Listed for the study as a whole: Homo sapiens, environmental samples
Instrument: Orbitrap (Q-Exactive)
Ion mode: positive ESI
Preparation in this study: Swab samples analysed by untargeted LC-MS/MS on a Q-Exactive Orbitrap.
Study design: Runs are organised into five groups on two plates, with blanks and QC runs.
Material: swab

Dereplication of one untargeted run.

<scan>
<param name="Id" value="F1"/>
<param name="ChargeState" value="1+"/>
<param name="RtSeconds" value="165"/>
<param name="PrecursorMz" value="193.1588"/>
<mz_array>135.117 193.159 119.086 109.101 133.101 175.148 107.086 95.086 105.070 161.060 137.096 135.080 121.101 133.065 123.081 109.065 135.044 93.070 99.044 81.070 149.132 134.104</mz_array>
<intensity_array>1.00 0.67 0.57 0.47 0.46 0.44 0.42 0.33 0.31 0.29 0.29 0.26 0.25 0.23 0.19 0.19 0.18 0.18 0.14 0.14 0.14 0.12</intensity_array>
<label>"C10H15+ (loss of C3H6O)" "C13H21O+ (precursor)" "C9H11+ (loss of C4H10O)" "C8H13+ (loss of C5H8O)" "C10H13+ (loss of C3H8O)" "C13H19+ (loss of H2O)" "C8H11+ (loss of C5H10O)" "C7H11+ (loss of C6H10O)" "C8H9+ (loss of C5H12O)" "" "C9H13O+ (loss of C4H8)" "" "C9H13+ (loss of C4H8O)" "" "" "C7H9O+ (loss of C6H12)" "" "C7H9+" "" "C6H9+" "C11H17+ (loss of C2H4O)" ""</label>
</scan>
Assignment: Composition C13H21O+; not identified further.

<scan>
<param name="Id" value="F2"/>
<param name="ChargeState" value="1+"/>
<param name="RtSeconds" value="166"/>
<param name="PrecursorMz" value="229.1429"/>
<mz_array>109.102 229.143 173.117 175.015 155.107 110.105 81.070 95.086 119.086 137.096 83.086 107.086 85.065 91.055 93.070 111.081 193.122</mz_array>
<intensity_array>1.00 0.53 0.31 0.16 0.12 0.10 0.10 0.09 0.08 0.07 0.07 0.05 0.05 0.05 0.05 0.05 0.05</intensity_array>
<label>"C8H13+" "C12H21O4+ (precursor)" "C9H17O3+ (loss of C3H4O)" "" "C9H15O2+ (loss of C3H6O2)" "" "C6H9+" "C7H11+" "C9H11+" "C9H13O+ (loss of C3H8O3)" "C6H11+" "C8H11+" "C5H9O+" "C7H7+" "C7H9+" "C7H11O+" "C12H17O2+ (loss of 2 H2O)"</label>
</scan>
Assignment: C12H21O4+; most likely C12H20O4 as [M+H]+. No structure assigned.

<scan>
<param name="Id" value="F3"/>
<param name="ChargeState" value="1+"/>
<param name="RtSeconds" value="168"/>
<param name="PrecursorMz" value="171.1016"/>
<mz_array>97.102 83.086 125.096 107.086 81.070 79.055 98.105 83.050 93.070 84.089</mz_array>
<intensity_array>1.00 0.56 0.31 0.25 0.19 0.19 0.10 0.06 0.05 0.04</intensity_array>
<label>"C7H13+ (loss of C2H2O3)" "C6H11+ (loss of C3H4O3)" "" "C8H11+ (loss of CH2O2 + H2O)" "C6H9+ (loss of C3H6O3)" "C6H7+ (loss of C3H8O3)" "" "C5H7O+ (loss of C4H8O2)" "C7H9+ (loss of C2H6O3)" ""</label>
</scan>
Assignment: Composition C9H15O3+; not identified further.

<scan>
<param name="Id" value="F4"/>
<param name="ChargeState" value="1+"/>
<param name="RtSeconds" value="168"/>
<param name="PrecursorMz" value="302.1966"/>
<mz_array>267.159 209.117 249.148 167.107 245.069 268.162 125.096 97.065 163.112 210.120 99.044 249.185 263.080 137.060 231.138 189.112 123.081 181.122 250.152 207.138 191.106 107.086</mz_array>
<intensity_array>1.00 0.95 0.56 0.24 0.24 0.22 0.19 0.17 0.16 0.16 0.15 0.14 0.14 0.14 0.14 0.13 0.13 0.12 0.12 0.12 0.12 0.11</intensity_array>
<label>"C15H23O4+ (loss of H2O + NH3)" "C12H17O3+ (loss of C3H11NO2)" "C15H21O3+ (loss of 2 H2O + NH3)" "C10H15O2+" "" "" "" "C6H9O+" "C11H15O+" "" "C5H7O2+" "" "" "C8H9O2+" "C15H19O2+ (loss of H9NO3)" "C9H17O4+" "" "C11H17O2+" "" "C13H19O2+ (loss of C2H9NO3)" "C12H15O2+" "C8H11+"</label>
</scan>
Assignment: C15H28NO5+; most likely C15H24O5 as [M+NH4]+. No structure assigned.

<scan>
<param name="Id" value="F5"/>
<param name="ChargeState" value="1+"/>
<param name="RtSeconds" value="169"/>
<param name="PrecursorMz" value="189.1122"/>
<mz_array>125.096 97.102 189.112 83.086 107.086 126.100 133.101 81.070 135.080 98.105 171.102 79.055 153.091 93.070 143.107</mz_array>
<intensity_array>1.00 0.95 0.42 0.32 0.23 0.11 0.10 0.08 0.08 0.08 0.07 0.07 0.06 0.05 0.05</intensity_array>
<label>"" "C7H13+ (loss of C2H4O4)" "C9H17O4+ (precursor)" "C6H11+" "C8H11+ (loss of CH6O4)" "" "" "C6H9+" "" "" "C9H15O3+ (loss of H2O)" "C6H7+" "C9H13O2+ (loss of 2 H2O)" "C7H9+ (loss of C2H8O4)" "C8H15O2+ (loss of CH2O2)"</label>
</scan>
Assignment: Neutral formula C9H16O4 ([M+H]+); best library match Azelaic acid, SMILES O=C(O)CCCCCCCC(=O)O. Lipid shorthand: FA 9:1;O2. Belongs to Fatty Acyls.

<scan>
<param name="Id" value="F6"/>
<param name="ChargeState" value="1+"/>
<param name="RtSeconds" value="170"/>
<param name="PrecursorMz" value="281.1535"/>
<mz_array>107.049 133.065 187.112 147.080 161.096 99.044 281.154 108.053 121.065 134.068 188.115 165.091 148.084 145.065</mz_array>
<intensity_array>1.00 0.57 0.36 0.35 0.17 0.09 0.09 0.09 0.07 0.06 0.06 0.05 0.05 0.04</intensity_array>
<label>"C7H7O+" "C9H9O+" "C13H15O+ (loss of C6H6O)" "C10H11O+" "C11H13O+" "C5H7O2+" "C19H21O2+ (precursor)" "" "C8H9O+" "" "" "C10H13O2+" "" "C10H9O+"</label>
</scan>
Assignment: Composition C19H21O2+; not identified further.

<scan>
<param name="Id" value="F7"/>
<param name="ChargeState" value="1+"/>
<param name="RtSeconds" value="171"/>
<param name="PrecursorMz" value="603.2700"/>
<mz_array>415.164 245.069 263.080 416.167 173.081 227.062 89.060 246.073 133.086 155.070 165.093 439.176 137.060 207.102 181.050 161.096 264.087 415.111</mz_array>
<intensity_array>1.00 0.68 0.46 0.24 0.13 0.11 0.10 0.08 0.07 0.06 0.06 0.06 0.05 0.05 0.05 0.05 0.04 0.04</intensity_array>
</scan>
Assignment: Unassigned.

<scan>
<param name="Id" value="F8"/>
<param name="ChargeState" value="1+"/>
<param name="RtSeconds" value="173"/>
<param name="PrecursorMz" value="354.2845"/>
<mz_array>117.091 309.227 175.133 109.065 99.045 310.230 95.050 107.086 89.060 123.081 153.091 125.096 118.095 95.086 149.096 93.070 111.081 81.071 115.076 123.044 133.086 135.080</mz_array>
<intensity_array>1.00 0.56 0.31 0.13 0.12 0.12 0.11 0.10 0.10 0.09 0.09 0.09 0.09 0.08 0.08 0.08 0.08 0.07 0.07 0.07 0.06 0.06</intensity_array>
<label>"C6H13O2+" "C15H33O6+ (loss of C2H7N)" "C9H19O3+" "C7H9O+" "C5H7O2+" "" "C6H7O+" "C8H11+" "C4H9O2+" "" "C9H13O2+" "" "" "C7H11+" "C10H13O+" "C7H9+" "C7H11O+" "C6H9+" "C6H11O2+" "C7H7O2+" "C6H13O3+" ""</label>
</scan>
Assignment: C17H40NO6+; most likely C17H36O6 as [M+NH4]+. No structure assigned.
Possible structures for C17H36O6 [M+NH4]+ (probability): 17% CCOCC(C)OCC(C)OCC(C)OCC(C)OCC(C)O; 5% CCOC(C)COC(C)COC(C)COC(C)COC(C)CO; 78% none of these

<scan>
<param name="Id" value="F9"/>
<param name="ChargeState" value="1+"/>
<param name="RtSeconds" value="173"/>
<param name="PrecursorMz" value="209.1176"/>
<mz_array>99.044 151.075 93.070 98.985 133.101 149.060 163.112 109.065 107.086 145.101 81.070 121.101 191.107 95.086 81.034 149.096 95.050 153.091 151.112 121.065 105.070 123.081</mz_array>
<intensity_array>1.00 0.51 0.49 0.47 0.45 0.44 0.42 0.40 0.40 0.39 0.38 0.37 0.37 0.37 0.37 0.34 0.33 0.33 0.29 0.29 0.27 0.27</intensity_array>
<label>"C5H7O2+" "C9H11O2+ (loss of C3H6O)" "C7H9+" "" "C10H13+ (loss of C2H4O3)" "C9H9O2+ (loss of C3H8O)" "C11H15O+ (loss of CH2O2)" "C7H9O+" "C8H11+" "C11H13+ (loss of CH2O2 + H2O)" "C6H9+" "C9H13+ (loss of C3H4O3)" "C12H15O2+ (loss of H2O)" "C7H11+" "C5H5O+" "C10H13O+ (loss of C2H4O2)" "C6H7O+" "C9H13O2+ (loss of C3H4O)" "C10H15O+ (loss of C2H2O2)" "C8H9O+ (loss of C4H8O2)" "C8H9+" ""</label>
</scan>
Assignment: Composition C12H17O3+; not identified further.

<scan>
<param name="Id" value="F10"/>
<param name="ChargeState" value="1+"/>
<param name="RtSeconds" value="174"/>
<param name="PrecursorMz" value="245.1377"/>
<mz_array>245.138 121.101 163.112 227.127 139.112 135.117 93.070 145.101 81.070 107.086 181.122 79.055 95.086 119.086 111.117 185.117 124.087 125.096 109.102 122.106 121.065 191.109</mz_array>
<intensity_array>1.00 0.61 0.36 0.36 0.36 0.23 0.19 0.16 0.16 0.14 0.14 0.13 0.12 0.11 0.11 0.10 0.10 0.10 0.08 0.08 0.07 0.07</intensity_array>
<label>"C12H21O5+ (precursor)" "C9H13+" "C11H15O+ (loss of CH6O4)" "C12H19O4+ (loss of H2O)" "C9H15O+" "C10H15+" "C7H9+" "C11H13+" "C6H9+" "C8H11+" "C11H17O2+ (loss of CH2O2 + H2O)" "C6H7+" "C7H11+" "C9H11+" "C8H15+" "C10H17O3+ (loss of C2H4O2)" "" "" "C8H13+" "" "C8H9O+" ""</label>
</scan>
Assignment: C12H21O5+; most likely C12H20O5 as [M+H]+. No structure assigned.
Possible structures for C12H20O5 [M+H]+ (probability): 9% Pandangolide 1a, CC1CCCCCC(O)C(=O)C(O)CC(=O)O1; 5% 6-[5-(carboxymethyl)oxolan-2-yl]hexanoic acid, O=C(O)CCCCCC1CCC(CC(=O)O)O1; 3% O=C(O)CCCCCCCC1OC(=O)CC1O; 83% none of these

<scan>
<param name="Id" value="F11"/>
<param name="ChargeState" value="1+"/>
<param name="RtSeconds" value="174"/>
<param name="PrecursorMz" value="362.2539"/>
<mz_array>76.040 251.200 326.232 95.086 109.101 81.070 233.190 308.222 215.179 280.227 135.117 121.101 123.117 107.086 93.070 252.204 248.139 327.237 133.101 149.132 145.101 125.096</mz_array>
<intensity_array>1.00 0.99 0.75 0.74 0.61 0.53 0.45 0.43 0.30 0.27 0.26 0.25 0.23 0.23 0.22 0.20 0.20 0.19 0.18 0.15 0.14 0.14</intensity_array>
<label>"C2H6NO2+" "C16H27O2+" "C18H32NO4+ (loss of 2 H2O)" "C7H11+" "C8H13+" "C6H9+" "C16H25O+" "C18H30NO3+ (loss of 3 H2O)" "C16H23+" "C17H30NO2+ (loss of CH6O4)" "C10H15+" "C9H13+" "C9H15+" "C8H11+" "C7H9+" "" "" "" "C10H13+" "C11H17+" "C11H13+" ""</label>
</scan>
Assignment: C18H36NO6+; most likely C18H35NO6 as [M+H]+. No structure assigned. Class: Carboxylic acids and derivatives.
Possible structures for C18H35NO6 [M+H]+ (probability): 16% O=C(O)CNC(=O)CCCCCCCC(O)C(O)CCCCCCO (in silico); 84% none of these

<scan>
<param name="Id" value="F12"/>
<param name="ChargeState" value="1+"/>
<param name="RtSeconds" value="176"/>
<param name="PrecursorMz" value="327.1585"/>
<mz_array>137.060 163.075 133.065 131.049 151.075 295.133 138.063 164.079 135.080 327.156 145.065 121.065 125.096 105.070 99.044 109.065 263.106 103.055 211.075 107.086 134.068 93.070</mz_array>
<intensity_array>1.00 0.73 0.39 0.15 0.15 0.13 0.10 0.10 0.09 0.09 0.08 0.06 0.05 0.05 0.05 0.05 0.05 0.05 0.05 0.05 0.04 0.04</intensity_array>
<label>"C8H9O2+" "C10H11O2+" "C9H9O+" "C9H7O+" "C9H11O2+" "C19H19O3+ (loss of CH4O)" "" "" "" "C20H23O4+ (precursor)" "C10H9O+" "C8H9O+" "" "C8H9+" "C5H7O2+" "C7H9O+" "C18H15O2+ (loss of C2H8O2)" "C8H7+" "C14H11O2+" "C8H11+" "" "C7H9+"</label>
</scan>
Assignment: Composition C20H23O4+; not identified further.
Possible structures (probability): 30% Secoisolariciresinol, COc1cc(CC(CO)C(CO)Cc2ccc(O)c(OC)c2)ccc1O as [M+H-2H2O]+; 3% COc1ccc2c(c1)CC(C1COc3ccc(OC)cc3C1)CO2 as [M+H]+; 67% none of these

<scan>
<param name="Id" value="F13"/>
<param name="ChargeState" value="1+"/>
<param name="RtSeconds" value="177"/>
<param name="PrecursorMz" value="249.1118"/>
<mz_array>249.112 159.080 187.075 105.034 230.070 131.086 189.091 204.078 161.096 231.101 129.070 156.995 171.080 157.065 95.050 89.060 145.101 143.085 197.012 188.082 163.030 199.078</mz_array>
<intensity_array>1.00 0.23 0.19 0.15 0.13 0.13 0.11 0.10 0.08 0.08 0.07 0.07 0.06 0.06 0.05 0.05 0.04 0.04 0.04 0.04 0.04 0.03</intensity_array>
<label>"C14H17O4+ (precursor)" "C11H11O+ (loss of C3H6O3)" "C12H11O2+ (loss of C2H6O2)" "C7H5O+" "" "C10H11+" "C12H13O2+ (loss of C2H4O2)" "C12H12O3+•" "C11H13O+ (loss of C3H4O3)" "C14H15O3+ (loss of H2O)" "C10H9+" "" "C12H11O+ (loss of C2H6O3)" "C11H9O+ (loss of C3H8O3)" "C6H7O+" "" "C11H13+" "C11H11+" "" "" "" ""</label>
</scan>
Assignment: Composition C14H17O4+; not identified further.

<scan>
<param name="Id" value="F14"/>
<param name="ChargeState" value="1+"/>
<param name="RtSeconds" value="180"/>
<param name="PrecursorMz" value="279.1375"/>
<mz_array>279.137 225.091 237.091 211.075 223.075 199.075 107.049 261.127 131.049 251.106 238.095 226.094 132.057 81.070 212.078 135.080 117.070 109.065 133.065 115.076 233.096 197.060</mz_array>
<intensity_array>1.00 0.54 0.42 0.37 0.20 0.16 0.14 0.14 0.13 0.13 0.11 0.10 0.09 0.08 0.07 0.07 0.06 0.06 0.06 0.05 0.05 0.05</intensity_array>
<label>"C19H19O2+ (precursor)" "C15H13O2+ (loss of C4H6)" "C16H13O2+ (loss of C3H6)" "C14H11O2+ (loss of C5H8)" "C15H11O2+ (loss of C4H8)" "C13H11O2+ (loss of C6H8)" "C7H7O+" "C19H17O+ (loss of H2O)" "C9H7O+" "C17H15O2+ (loss of C2H4)" "" "" "C9H8O+•" "C6H9+" "" "" "C9H9+" "C7H9O+" "C9H9O+" "C6H11O2+" "C17H13O+ (loss of C2H6O)" "C13H9O2+ (loss of C6H10)"</label>
</scan>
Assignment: Composition C19H19O2+; not identified further.

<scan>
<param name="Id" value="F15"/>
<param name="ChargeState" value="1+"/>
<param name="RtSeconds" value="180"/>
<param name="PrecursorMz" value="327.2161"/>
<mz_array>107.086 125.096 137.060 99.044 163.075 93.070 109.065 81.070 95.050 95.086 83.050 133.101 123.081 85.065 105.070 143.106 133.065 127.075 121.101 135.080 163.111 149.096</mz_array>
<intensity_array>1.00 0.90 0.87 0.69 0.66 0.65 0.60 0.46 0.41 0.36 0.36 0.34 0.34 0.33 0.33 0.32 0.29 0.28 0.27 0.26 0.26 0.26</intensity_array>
<label>"C8H11+" "" "" "" "" "C7H9+" "C7H9O+" "C6H9+" "C6H7O+" "C7H11+" "C5H7O+" "C10H13+" "" "C5H9O+" "C8H9+" "C8H15O2+" "" "C7H11O2+" "C9H13+" "" "C11H15O+" "C10H13O+"</label>
</scan>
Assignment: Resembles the [M+H-H2O]+ spectrum of FA 18:3;O2 (m/z 293.2111); the precursor differs by +H2O2. Ion formula C18H31O5+. The formula is firmer than the structure.

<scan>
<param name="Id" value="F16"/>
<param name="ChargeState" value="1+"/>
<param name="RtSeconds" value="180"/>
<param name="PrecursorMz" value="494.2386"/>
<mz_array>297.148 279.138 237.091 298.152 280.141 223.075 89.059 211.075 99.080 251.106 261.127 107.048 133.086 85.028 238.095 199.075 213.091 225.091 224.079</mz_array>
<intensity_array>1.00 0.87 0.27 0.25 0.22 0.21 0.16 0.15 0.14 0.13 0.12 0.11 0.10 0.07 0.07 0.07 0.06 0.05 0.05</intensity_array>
<label>"C19H21O3+" "" "C16H13O2+" "" "" "C15H11O2+" "C4H9O2+" "C14H11O2+" "" "C17H15O2+" "C19H17O+" "" "C6H13O3+" "C4H5O2+" "" "C13H11O2+" "C14H13O2+" "C15H13O2+" ""</label>
</scan>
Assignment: C25H36NO9+; most likely C25H32O9 as [M+NH4]+. No structure assigned.

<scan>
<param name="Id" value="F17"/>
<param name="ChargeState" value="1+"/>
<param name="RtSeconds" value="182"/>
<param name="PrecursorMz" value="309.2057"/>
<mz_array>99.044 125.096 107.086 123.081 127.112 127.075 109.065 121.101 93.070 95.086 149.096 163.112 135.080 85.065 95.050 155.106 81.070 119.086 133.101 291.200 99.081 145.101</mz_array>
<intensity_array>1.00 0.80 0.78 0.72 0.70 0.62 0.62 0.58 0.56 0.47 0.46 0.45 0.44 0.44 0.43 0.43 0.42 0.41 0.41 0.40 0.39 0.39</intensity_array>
<label>"C5H7O2+" "" "C8H11+" "" "C8H15O+" "C7H11O2+" "C7H9O+" "C9H13+" "C7H9+" "C7H11+" "C10H13O+" "C11H15O+" "" "C5H9O+" "C6H7O+" "C9H15O2+" "C6H9+" "C9H11+" "C10H13+" "" "C6H11O+" "C11H13+"</label>
</scan>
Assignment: Composition C18H29O4+; not identified further.

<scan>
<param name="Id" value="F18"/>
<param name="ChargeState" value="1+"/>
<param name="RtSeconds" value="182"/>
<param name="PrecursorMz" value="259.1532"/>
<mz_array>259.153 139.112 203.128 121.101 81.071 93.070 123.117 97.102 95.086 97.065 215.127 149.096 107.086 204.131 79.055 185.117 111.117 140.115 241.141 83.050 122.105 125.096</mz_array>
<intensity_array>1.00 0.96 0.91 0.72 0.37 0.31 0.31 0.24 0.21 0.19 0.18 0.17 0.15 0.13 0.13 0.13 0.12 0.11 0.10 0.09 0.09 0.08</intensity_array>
<label>"C13H23O5+ (precursor)" "C9H15O+" "C10H19O4+ (loss of C3H4O)" "C9H13+" "C6H9+" "C7H9+" "" "C7H13+" "C7H11+" "C6H9O+" "" "C10H13O+" "C8H11+" "" "C6H7+" "C10H17O3+ (loss of C3H6O2)" "C8H15+" "" "" "C5H7O+" "" ""</label>
</scan>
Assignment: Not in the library, but it fragments like 10-Methoxy-10-oxodecanoic acid (COC(=O)CCCCCCCCC(=O)O) offset by +42.0106 = +C2H2O. So [M+H]+ of C13H22O5. The scaffold is a hypothesis.

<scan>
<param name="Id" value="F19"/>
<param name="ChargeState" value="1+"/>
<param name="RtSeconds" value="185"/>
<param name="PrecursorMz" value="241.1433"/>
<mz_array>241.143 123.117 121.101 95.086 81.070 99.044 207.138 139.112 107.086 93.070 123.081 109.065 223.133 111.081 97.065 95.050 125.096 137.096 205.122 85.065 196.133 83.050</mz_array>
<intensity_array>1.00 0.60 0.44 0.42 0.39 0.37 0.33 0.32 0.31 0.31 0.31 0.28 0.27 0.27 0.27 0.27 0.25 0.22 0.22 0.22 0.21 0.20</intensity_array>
<label>"C13H21O4+ (precursor)" "C9H15+" "C9H13+" "C7H11+" "C6H9+" "C5H7O2+" "" "C9H15O+" "C8H11+" "C7H9+" "" "C7H9O+" "C13H19O3+ (loss of H2O)" "C7H11O+" "C6H9O+" "C6H7O+" "" "C9H13O+" "C13H17O2+ (loss of 2 H2O)" "C5H9O+" "" "C5H7O+"</label>
</scan>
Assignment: Composition C13H21O4+; not identified further.

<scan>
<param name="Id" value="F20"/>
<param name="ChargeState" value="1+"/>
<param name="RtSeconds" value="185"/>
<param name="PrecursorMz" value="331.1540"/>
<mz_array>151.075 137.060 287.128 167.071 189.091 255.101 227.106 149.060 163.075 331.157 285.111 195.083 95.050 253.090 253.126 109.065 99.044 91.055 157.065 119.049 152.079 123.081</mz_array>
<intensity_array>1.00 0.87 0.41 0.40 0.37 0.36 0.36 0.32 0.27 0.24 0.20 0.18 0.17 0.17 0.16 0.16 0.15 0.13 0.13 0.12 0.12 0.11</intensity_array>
<label>"C9H11O2+" "C8H9O2+" "C17H19O4+ (loss of C2H4O)" "C9H11O3+" "C12H13O2+" "C16H15O3+ (loss of C3H8O2)" "C15H15O2+" "C9H9O2+" "C10H11O2+" "C19H23O5+ (precursor)" "C17H17O4+ (loss of C2H6O)" "" "C6H7O+" "" "" "C7H9O+" "C5H7O2+" "C7H7+" "C11H9O+" "C8H7O+" "" ""</label>
</scan>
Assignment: C19H23O5+; most likely C19H22O5 as [M+H]+. No structure assigned.

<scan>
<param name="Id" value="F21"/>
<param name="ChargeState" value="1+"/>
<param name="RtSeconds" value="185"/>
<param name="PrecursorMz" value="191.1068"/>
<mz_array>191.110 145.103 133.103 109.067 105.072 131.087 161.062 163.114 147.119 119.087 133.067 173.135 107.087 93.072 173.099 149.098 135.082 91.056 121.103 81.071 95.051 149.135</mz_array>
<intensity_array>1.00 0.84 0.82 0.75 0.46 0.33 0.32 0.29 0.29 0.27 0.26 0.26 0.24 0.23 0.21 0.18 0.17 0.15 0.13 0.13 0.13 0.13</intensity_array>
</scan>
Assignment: Unknown.

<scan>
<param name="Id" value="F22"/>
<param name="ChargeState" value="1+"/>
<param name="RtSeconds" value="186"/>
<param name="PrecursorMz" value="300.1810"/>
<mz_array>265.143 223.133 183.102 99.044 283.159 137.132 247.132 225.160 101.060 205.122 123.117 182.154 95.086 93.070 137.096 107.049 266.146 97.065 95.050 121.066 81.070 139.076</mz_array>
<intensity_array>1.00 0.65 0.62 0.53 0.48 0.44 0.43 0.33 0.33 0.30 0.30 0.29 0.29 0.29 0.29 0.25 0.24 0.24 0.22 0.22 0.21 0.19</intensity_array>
<label>"C15H21O4+ (loss of H2O + NH3)" "C13H19O3+ (loss of C2H7NO2)" "C10H15O3+" "C5H7O2+" "" "C10H17+" "C15H19O3+ (loss of 2 H2O + NH3)" "" "C5H9O2+" "C13H17O2+ (loss of C2H9NO3)" "C9H15+" "C11H20NO+" "C7H11+" "C7H9+" "C9H13O+" "C7H7O+" "" "C6H9O+" "C6H7O+" "" "C6H9+" "C8H11O2+"</label>
</scan>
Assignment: Composition C15H26NO5+; not identified further.

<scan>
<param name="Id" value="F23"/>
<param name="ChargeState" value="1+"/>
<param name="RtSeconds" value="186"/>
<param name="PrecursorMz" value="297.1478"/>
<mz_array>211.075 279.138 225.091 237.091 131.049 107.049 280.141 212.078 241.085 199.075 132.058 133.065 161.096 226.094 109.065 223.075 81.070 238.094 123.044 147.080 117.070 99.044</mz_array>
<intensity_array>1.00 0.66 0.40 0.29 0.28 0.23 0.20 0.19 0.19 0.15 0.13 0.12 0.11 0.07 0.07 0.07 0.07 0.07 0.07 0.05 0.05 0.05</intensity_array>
<label>"C14H11O2+ (loss of C5H10O)" "C19H19O2+ (loss of H2O)" "C15H13O2+ (loss of C4H8O)" "C16H13O2+ (loss of C3H8O)" "C9H7O+" "C7H7O+" "" "" "C15H13O3+ (loss of C4H8)" "C13H11O2+ (loss of C6H10O)" "C9H8O+•" "C9H9O+" "C11H13O+" "" "C7H9O+" "C15H11O2+ (loss of C4H10O)" "C6H9+" "" "C7H7O2+" "C10H11O+" "C9H9+" "C5H7O2+"</label>
</scan>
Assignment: C19H21O3+; most likely C19H20O3 as [M+H]+. No structure assigned.
Possible structures for C19H20O3 [M+H]+ (probability): 6% Acerogenin L, O=C1CCCCc2ccc(cc2)Oc2cc(ccc2O)CC1; 4% Oc1ccc2cc1Oc1ccc(cc1)CCC(O)CCC=C2 (in silico); 90% none of these

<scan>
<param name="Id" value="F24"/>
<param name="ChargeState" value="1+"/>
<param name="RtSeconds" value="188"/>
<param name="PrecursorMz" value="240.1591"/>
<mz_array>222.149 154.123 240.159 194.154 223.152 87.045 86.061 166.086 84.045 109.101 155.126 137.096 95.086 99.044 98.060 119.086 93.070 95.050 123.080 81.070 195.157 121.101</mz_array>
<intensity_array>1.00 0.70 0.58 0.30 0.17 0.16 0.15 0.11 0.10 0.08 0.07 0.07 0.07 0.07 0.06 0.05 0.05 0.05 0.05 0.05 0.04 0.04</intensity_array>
<label>"C13H20NO2+ (loss of H2O)" "C9H16NO+ (loss of C4H6O2)" "C13H22NO3+ (precursor)" "C12H20NO+ (loss of CH2O2)" "" "C4H7O2+" "C4H8NO+" "C9H12NO2+ (loss of C4H10O)" "C4H6NO+" "C8H13+" "" "C9H13O+" "C7H11+" "C5H7O2+" "C5H8NO+" "C9H11+" "C7H9+" "C6H7O+" "" "C6H9+" "" "C9H13+"</label>
</scan>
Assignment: Composition C13H22NO3+; not identified further.

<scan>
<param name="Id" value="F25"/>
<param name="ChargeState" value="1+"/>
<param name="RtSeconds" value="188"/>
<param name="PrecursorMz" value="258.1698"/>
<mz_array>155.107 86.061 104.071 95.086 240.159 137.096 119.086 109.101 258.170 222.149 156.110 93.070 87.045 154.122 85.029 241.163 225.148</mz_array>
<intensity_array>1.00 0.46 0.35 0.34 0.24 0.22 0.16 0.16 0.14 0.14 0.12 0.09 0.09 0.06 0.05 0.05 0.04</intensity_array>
<label>"C9H15O2+" "C4H8NO+" "C4H10NO2+" "C7H11+" "C13H22NO3+ (loss of H2O)" "C9H13O+" "C9H11+" "C8H13+" "C13H24NO4+ (precursor)" "C13H20NO2+ (loss of 2 H2O)" "" "C7H9+" "C4H7O2+" "C9H16NO+" "C4H5O2+" "" ""</label>
</scan>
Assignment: C13H24NO4+; most likely C13H23NO4 as [M+H]+. No structure assigned.
